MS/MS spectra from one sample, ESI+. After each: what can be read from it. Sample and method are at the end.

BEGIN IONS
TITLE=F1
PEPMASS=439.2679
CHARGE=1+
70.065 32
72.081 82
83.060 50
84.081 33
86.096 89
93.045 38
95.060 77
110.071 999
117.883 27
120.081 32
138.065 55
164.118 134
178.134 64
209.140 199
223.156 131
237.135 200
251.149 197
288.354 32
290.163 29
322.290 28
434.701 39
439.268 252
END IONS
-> Likely formula C20H34N6O5 ([M+H]+, ion C20H35N6O5+). Confidence 0.97. Elutes at 205 s.

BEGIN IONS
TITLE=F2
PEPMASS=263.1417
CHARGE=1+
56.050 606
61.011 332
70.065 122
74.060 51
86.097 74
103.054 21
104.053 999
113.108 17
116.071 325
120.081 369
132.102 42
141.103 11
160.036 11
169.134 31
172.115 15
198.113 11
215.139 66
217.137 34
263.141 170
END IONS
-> Likely formula C11H22N2O3S ([M+H]+, ion C11H23N2O3S+). Confidence 0.97. Elutes at 212 s.
Chance of each structure for C11H22N2O3S [M+H]+: methionylisoleucine, CCC(C)C(NC(=O)C(N)CCSC)C(=O)O (0.30); Met-Leu, CSCCC(N)C(=O)NC(CC(C)C)C(=O)O (0.17); other (0.53)

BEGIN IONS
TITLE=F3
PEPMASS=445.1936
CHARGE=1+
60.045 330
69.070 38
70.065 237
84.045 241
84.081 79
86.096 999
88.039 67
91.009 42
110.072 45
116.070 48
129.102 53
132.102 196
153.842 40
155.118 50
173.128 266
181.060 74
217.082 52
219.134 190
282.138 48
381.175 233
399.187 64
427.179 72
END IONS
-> Likely formula C18H28N4O9 ([M+H]+, ion C18H29N4O9+). Confidence 0.93. Elutes at 215 s.
Chance of each structure for C18H28N4O9 [M+H]+: CCC(C)C(NC(=O)C(CO)NC(=O)C(CC(=O)O)NC(=O)C1CCC(=O)N1)C(=O)O (in silico) (0.16); other (0.84)

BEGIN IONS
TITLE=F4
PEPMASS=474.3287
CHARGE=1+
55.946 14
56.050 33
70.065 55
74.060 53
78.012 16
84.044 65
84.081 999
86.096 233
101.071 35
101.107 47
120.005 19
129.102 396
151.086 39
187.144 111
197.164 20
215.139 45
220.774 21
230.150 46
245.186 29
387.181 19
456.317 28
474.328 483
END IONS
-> Composition C22H44N5O6+; not identified further. Confidence 1.00. Elutes at 218 s.

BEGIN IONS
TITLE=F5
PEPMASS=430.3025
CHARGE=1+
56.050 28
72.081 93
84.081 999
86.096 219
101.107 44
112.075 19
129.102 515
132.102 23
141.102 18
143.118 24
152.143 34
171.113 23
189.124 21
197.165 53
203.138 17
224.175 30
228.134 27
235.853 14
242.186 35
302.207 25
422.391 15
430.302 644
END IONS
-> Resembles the [M+H]+ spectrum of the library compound (CC(C)CC(N)C(=O)NC(CO)C(=O)NC(CCCCN)C(=O)NC(CC(C)C)C(N)=O, m/z 459.3289); the precursor differs by -CH3N. Formula C20H39N5O5, [M+H]+. The scaffold is a hypothesis. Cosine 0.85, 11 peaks. Elutes at 220 s.

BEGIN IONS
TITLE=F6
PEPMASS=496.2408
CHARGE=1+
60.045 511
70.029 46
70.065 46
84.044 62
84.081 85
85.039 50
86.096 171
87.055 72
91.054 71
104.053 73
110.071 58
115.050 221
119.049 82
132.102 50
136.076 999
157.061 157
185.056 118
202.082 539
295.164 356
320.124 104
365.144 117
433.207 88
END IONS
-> Likely formula C22H33N5O8 ([M+H]+, ion C22H34N5O8+). Class: Polypeptides. Confidence 0.99. Elutes at 221 s.
Chance of each structure for C22H33N5O8 [M+H]+: CC(C)CC(NC(=O)C(Cc1ccc(O)cc1)NC(=O)C(CC(N)=O)NC(=O)C(N)CO)C(=O)O (in silico) (0.09); CCC(C)C(NC(=O)C(Cc1ccc(O)cc1)NC(=O)C(CC(N)=O)NC(=O)C(N)CO)C(=O)O (in silico) (0.06); other (0.85)

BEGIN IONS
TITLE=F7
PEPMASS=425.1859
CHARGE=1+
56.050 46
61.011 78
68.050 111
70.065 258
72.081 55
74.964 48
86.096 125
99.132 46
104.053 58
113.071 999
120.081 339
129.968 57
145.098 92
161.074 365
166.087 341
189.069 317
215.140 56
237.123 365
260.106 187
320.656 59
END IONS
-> Likely formula C19H28N4O5S ([M+H]+, ion C19H29N4O5S+). Class: Carboxylic acids and derivatives. Confidence 1.00. Elutes at 243 s.
Chance of each structure for C19H28N4O5S [M+H]+: CSCCC(NC(=O)CN)C(=O)NC(C)C(=O)NC(Cc1ccccc1)C(=O)O (in silico) (0.21); other (0.79)

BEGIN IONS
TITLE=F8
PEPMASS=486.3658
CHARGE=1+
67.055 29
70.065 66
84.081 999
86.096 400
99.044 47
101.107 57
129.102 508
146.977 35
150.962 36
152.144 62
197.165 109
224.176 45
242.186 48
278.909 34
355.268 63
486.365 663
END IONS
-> Likely formula C24H47N5O5 ([M+H]+, ion C24H48N5O5+). Confidence 0.96. Elutes at 246 s.

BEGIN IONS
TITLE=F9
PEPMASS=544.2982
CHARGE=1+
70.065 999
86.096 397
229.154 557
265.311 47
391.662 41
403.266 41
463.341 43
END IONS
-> Likely formula C24H41N5O9 ([M+H]+, ion C24H42N5O9+). Class: Polypeptides. Confidence 0.98. Elutes at 256 s.

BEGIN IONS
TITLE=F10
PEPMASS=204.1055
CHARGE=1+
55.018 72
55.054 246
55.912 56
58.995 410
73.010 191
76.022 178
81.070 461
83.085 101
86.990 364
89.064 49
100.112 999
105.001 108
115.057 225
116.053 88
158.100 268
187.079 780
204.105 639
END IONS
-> Likely formula C9H17NO2S ([M+H]+, ion C9H18NO2S+). Confidence 0.99. Elutes at 261 s.
Chance of each structure for C9H17NO2S [M+H]+: 2-pentyl-1,3-thiazolidine-4-carboxylic acid, CCCCCC1NC(C(=O)O)CS1 (0.27); 2-pentan-2-yl-1,3-thiazolidine-4-carboxylic acid, CCCC(C)C1NC(C(=O)O)CS1 (0.12); CC(C)CCC1NC(C(=O)O)CS1 (in silico) (0.04); CCC(C)CC1NC(C(=O)O)CS1 (in silico) (0.03); other (0.54)

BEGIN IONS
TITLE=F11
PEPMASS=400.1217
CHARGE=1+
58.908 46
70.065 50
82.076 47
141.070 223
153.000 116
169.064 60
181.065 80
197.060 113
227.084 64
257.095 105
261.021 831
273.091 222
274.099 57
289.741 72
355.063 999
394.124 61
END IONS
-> Tentative composition C21H22NO5S+. Confidence 0.77. Elutes at 262 s.

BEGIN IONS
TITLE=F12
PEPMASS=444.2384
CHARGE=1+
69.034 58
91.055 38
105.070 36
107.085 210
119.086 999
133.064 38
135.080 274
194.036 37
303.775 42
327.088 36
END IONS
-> Precursor ion composition C25H34NO6+; no structure assigned. Elutes at 398 s.

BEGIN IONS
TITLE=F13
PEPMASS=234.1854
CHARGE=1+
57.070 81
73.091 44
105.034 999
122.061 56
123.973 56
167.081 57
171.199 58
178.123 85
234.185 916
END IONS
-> Composition C15H24NO+; not identified further. Confidence 1.00. Elutes at 427 s.

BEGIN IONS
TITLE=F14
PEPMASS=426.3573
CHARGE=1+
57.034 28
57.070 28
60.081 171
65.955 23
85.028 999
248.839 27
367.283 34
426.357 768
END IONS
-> Lipid: CAR 18:1 (C25H47NO4, [M+H]+). Elutes at 432 s.

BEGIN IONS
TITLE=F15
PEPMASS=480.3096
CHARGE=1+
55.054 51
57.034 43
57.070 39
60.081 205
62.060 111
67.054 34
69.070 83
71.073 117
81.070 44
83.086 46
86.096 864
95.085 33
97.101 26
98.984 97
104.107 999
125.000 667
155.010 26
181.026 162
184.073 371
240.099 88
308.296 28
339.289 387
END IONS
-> Main product ions: 125.000 C2H6O4P+, 104.107 C5H14NO+, 86.096 C5H12N+. Composition C23H47NO7P+; not identified further. Class: Glycerophospholipids. Confidence 1.00. Elutes at 464 s.

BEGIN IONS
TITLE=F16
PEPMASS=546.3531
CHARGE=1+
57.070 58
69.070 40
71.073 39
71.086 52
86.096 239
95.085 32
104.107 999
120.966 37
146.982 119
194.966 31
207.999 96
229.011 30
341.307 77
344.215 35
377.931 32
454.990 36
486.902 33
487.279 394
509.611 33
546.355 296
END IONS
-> LPC 18:0, C26H54NO7P, [M+Na]+ (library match). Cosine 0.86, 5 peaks. Elutes at 492 s.

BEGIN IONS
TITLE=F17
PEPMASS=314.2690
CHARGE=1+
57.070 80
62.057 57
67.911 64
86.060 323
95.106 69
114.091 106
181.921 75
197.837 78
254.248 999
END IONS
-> Fragments: 254.248 C16H32NO+, 114.091 C6H12NO+, 86.060 C4H8NO+, 57.070 C4H9+. Likely formula C18H35NO3 ([M+H]+, ion C18H36NO3+). Confidence 0.95. Elutes at 492 s.
Chance of each structure for C18H35NO3 [M+H]+: [(2S,3R)-2-acetamidotetradecan-3-yl] acetate, CCCCCCCCCCCC(OC(C)=O)C(C)NC(C)=O (0.11); [4-(dodecylamino)-4-oxobutyl] acetate, CCCCCCCCCCCCNC(=O)CCCOC(C)=O (0.07); other (0.82)

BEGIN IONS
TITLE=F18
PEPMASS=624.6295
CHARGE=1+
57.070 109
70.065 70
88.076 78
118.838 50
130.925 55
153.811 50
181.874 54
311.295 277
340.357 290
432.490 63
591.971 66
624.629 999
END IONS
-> Assigned ions: 340.357 C22H46NO+, 311.295 C20H39O2+, 88.076 C4H10NO+, 70.065 C4H8N+, 57.070 C4H9+. Composition C40H82NO3+; not identified further. Confidence 0.96. Elutes at 538 s.

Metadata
Organism: Homo sapiens
Instrument: Q Exactive
Sample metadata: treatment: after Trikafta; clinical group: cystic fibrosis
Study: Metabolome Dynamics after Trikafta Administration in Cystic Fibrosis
Keywords: Cystic fibrosis, TRIKAFTA
MassIVE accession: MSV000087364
